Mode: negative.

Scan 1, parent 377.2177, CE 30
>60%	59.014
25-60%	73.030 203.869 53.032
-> The ion is C18H33O8-. RT = 7.3 min.
Peak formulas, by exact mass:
59.014 C2H3O2-
73.030 C3H5O2-

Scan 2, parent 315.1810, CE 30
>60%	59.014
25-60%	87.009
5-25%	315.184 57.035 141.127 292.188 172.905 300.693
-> The ion is C16H27O6-. RT = 7.2 min.
Peak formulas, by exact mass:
57.035 C3H5O-
59.014 C2H3O2-
87.009 C3H3O3-
315.184 precursor

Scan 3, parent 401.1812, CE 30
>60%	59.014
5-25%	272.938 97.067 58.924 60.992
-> The ion is C19H29O9-. RT = 6.7 min.
Peak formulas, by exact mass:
59.014 C2H3O2-
97.067 C6H9O-

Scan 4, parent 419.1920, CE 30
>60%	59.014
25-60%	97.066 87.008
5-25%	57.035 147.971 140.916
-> The ion is C19H31O10-. RT = 7.0 min.
Peak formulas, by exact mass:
57.035 C3H5O-
59.014 C2H3O2-
87.008 C3H3O3-
97.066 C6H9O-

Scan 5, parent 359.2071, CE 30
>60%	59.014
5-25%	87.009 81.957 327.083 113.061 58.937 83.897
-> The ion is C18H31O7-. RT = 6.8 min.
Peak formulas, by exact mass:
59.014 C2H3O2-
87.009 C3H3O3-
113.061 C6H9O2-

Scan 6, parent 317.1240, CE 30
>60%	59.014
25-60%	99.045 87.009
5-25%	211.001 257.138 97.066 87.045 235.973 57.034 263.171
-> The ion is C14H21O8-. RT = 7.3 min.
Peak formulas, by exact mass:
57.034 C3H5O-
59.014 C2H3O2-
87.009 C3H3O3-
87.045 C4H7O2-
97.066 C6H9O-
99.045 C5H7O2-

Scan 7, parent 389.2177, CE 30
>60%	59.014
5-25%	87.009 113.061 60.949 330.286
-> The ion is C19H33O8-. RT = 7.5 min.
Peak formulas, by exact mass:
59.014 C2H3O2-
87.009 C3H3O3-
113.061 C6H9O2-

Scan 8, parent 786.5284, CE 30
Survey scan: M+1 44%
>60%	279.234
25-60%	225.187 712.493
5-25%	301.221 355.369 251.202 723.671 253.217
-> [M+CH3COO]- of PC 32:3, C40H74NO8P (rule-based lipid annotation). Only the total of carbons and double bonds is known. RT = 7.5 min.
Peak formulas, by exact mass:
251.202 C16H27O2-
253.217 C16H29O2-
279.234 C18H31O2-
712.493 C39H71NO8P- loss of C3H6O2

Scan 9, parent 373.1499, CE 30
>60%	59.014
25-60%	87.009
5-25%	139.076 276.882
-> The ion is C17H25O9-. RT = 7.0 min.
Peak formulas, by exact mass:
59.014 C2H3O2-
87.009 C3H3O3-
139.076 C8H11O2-

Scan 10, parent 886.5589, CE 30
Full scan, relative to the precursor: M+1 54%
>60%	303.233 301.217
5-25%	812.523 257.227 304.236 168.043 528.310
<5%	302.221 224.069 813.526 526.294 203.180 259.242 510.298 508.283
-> [M+CH3COO]- of PC 20:4_20:5, C48H78NO8P (rule-based lipid annotation). RT = 7.3 min.
Peak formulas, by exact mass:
168.043 C4H11NO4P-
224.069 C7H15NO5P-
257.227 C19H29-
301.217 C20H29O2-
303.233 C20H31O2-
528.310 C27H47NO7P-
812.523 C47H75NO8P- loss of C3H6O2

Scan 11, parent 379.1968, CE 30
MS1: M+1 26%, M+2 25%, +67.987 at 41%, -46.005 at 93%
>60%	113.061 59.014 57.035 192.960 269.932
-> The ion is C17H31O9-. RT = 7.1 min.
Peak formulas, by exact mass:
57.035 C3H5O-
59.014 C2H3O2-
113.061 C6H9O2-

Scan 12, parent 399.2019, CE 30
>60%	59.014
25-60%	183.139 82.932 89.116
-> The ion is C20H31O8-. RT = 7.0 min.
Peak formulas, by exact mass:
59.014 C2H3O2-
183.139 C11H19O2-

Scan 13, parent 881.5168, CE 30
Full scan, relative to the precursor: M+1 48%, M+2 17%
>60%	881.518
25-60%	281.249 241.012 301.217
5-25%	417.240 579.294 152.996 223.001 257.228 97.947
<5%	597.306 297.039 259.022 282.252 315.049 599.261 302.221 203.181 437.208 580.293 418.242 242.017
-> phosphatidylinositol; PI 18:1_20:5; C47H79O13P; [M-H]-. Double-bond positions are not determined. RT = 7.4 min.
Peak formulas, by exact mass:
152.996 C3H6O5P-
223.001 C6H8O7P-
241.012 C6H10O8P-
257.228 C19H29-
259.022 C6H12O9P-
281.249 C18H33O2-
297.039 C9H14O9P-
301.217 C20H29O2-
315.049 C9H16O10P-
417.240 C21H38O6P-
579.294 C27H48O11P-
597.306 C27H50O12P-
881.518 precursor

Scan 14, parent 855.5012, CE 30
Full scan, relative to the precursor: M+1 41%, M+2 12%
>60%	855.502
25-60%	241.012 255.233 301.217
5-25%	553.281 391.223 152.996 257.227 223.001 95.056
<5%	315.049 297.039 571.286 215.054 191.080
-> Fragments are those of a phosphatidylinositol. Mass fits PI 16:0_20:5, C45H77O13P, as [M-H]-. RT = 7.3 min.
Peak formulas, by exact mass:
152.996 C3H6O5P-
223.001 C6H8O7P-
241.012 C6H10O8P-
255.233 C16H31O2-
257.227 C19H29-
297.039 C9H14O9P-
301.217 C20H29O2-
315.049 C9H16O10P-
855.502 precursor

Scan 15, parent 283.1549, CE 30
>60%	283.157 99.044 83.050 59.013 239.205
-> The ion is C15H23O5-. RT = 7.3 min.
Peak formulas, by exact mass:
59.013 C2H3O2-
83.050 C5H7O-
99.044 C5H7O2- loss of C10H16O3
283.157 precursor

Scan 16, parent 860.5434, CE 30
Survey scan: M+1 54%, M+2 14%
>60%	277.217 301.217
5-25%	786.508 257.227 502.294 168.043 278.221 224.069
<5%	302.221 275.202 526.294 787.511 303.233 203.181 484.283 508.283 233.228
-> PC 18:3_20:5, C46H76NO8P, [M+CH3COO]-; phosphatidylcholine by its class-specific fragments. RT = 7.0 min.
Peak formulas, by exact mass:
168.043 C4H11NO4P-
224.069 C7H15NO5P-
257.227 C19H29-
275.202 C18H27O2-
277.217 C18H29O2-
301.217 C20H29O2-
502.294 C25H45NO7P-
786.508 C45H73NO8P- loss of C3H6O2

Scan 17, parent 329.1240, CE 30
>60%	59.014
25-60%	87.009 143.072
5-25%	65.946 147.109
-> The ion is C15H21O8-. RT = 7.2 min.
Peak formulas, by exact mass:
59.014 C2H3O2-
87.009 C3H3O3-
143.072 C7H11O3- loss of C8H10O5

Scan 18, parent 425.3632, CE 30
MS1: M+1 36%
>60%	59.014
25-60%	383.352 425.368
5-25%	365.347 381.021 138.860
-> C26H49O4-; most likely C26H50O4 as [M-H]-. No structure assigned. Likely class: Fatty Acyls. RT = 7.3 min.
Chance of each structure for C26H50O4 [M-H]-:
9-acetyloxytetracosanoic acid, CCCCCCCCCCCCCCCC(CCCCCCCC(=O)O)OC(C)=O: 0.23
2-(acetyloxy)tetracosanoic acid, CCCCCCCCCCCCCCCCCCCCCCC(OC(C)=O)C(=O)O: 0.05
3-acetyloxy-2-undecyltridecanoic acid, CCCCCCCCCCCC(C(=O)O)C(CCCCCCCCCC)OC(C)=O: 0.03
not listed: 0.69
Peak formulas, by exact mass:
59.014 C2H3O2-
383.352 C24H47O3- loss of C2H2O
425.368 precursor

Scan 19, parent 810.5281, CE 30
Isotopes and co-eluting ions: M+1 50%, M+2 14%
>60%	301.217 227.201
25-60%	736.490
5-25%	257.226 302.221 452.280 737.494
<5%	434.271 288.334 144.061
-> Level 3: PC 14:0_20:5 | C42H74NO8P | [M+CH3COO]-. RT = 7.5 min.
Peak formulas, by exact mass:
227.201 C14H27O2-
301.217 C20H29O2-
736.490 C41H71NO8P- loss of C3H6O2

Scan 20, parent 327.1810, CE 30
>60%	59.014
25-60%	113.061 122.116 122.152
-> The ion is C17H27O6-. RT = 7.1 min.
Peak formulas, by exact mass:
59.014 C2H3O2-
113.061 C6H9O2-

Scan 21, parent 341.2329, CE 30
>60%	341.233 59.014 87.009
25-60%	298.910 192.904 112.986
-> The ion is C19H33O5-. RT = 6.8 min.
Peak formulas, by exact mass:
59.014 C2H3O2-
87.009 C3H3O3-
341.233 precursor

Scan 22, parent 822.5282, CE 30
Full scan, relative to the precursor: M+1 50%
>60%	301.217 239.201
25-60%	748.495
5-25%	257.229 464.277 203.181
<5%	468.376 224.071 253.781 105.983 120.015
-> [M+CH3COO]- of PC 15:1_20:5, C43H74NO8P (rule-based lipid annotation). RT = 7.1 min.
Peak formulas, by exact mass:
203.181 C15H23-
224.071 C14H10NO2-
239.201 C15H27O2-
301.217 C20H29O2-
464.277 C22H43NO7P-

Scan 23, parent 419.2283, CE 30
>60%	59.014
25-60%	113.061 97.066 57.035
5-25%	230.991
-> The ion is C20H35O9-. RT = 7.0 min.
Peak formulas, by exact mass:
57.035 C3H5O-
59.014 C2H3O2-
97.066 C6H9O-
113.061 C6H9O2-

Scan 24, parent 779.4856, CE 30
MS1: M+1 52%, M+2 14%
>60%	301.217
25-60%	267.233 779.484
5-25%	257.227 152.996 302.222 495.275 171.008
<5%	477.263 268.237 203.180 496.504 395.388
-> Head-group and chain ions give phosphatidylglycerol (or its isomer BMP): PG 17:1_20:5, C43H73O10P, [M-H]-. RT = 7.3 min.
Peak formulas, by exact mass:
152.996 C3H6O5P-
257.227 C19H29-
267.233 C17H31O2-
301.217 C20H29O2-
779.484 precursor

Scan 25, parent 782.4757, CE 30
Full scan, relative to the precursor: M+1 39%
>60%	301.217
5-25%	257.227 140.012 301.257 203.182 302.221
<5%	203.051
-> Lipid: PE 20:5_20:5 (C45H70NO8P, [M-H]-). RT = 7.0 min.
Peak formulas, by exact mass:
140.012 C2H7NO4P-
257.227 C19H29-
301.217 C20H29O2-

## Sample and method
Organism: Caenorhabditis elegans
MS platform: Thermo Orbitrap ID-X Tribrid
Material: whole worms (day 1 adults)
Genotype: osm-8(dr170) mutant
Medium: NGM plates with OP50, 51 mM NaCl
Method: negative mode lipidomics, C18
Time: day 1 adult
Sample metadata: sample source: C.Elegans tissue
Project: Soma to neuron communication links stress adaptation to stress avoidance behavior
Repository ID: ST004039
